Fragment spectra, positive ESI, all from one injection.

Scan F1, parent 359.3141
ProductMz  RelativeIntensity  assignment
71.0850  0.198  C5H11+
81.0695  0.233  C6H9+
83.0850  0.116  C6H11+
85.1006  0.295  C6H13+
95.0850  0.475  C7H11+
97.1008  0.210  C7H13+
109.1007  0.261  C8H13+
111.1164  0.092  C8H15+
123.1162  0.153  C9H15+
267.2676  0.778  C18H35O+ (loss of C3H8O3)
268.2707  0.141
285.2786  0.099  C18H37O2+ (loss of C3H6O2)
341.3047  1.000  C21H41O3+ (loss of H2O)
342.3082  0.198
Which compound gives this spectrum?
[M+H]+ of MG 18:0, C21H42O4; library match, given at the level the spectrum supports. The spectrum gives chain length, not branching or attachment site. Observed at 16.2 min.

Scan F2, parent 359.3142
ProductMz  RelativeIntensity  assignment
71.0848  0.185  C5H11+
81.0693  0.218  C6H9+
83.0851  0.139  C6H11+
85.1006  0.277  C6H13+
95.0849  0.478  C7H11+
97.1006  0.163  C7H13+
109.1006  0.265  C8H13+
123.1158  0.130  C9H15+
137.1320  0.094  C10H17+
267.2675  0.875  C18H35O+ (loss of C3H8O3)
268.2713  0.159
285.2785  0.110  C18H37O2+ (loss of C3H6O2)
341.3045  1.000  C21H41O3+ (loss of H2O)
342.3080  0.230
What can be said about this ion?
Tentative: MG 18:0 (C21H42O4, [M+H]+). Observed at 16.3 min.

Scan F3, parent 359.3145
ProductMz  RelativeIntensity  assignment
71.0851  0.181  C5H11+
81.0693  0.224  C6H9+
83.0848  0.143  C6H11+
85.1006  0.240  C6H13+
95.0850  0.464  C7H11+
97.1005  0.208  C7H13+
109.1004  0.243  C8H13+
111.1164  0.110  C8H15+
123.1162  0.147  C9H15+
267.2673  0.759  C18H35O+ (loss of C3H8O3)
268.2713  0.126
285.2791  0.106  C18H37O2+ (loss of C3H6O2)
341.3050  1.000  C21H41O3+ (loss of H2O)
342.3080  0.174
What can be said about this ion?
Level 3: C21H42O4 | [M+H]+ | MG 18:0 or isomer. Observed at 16.0 min.

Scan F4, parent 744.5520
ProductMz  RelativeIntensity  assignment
81.0697  0.103  C6H9+
83.0854  0.126  C6H11+
95.0852  0.189  C7H11+
97.1009  0.142  C7H13+
109.1009  0.151  C8H13+
121.1004  0.130  C9H13+
135.1163  0.134  C10H15+
149.1319  0.075  C11H17+
294.2797  0.086  C19H36NO+
325.2770  0.070
603.5346  1.000  C39H71O4+ (loss of C2H8NO4P)
604.5387  0.403
605.5448  0.085
744.5535  0.376  C41H79NO8P+ (precursor)
Identity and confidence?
Lipid: PE 36:2 (C41H78NO8P, [M+H]+). Sum composition; the individual chains are not resolved. Observed at 20.5 min.

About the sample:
Source: Burkholderia
MS platform: impact
Run details: time: 24 h; medium: LB; strain: Burkholderia cenocepacia C5424; extract: solid-phase extraction
Title: Burkholderia trimethoprim LB
Tags: Burkholderia, Trimethoprim
MassIVE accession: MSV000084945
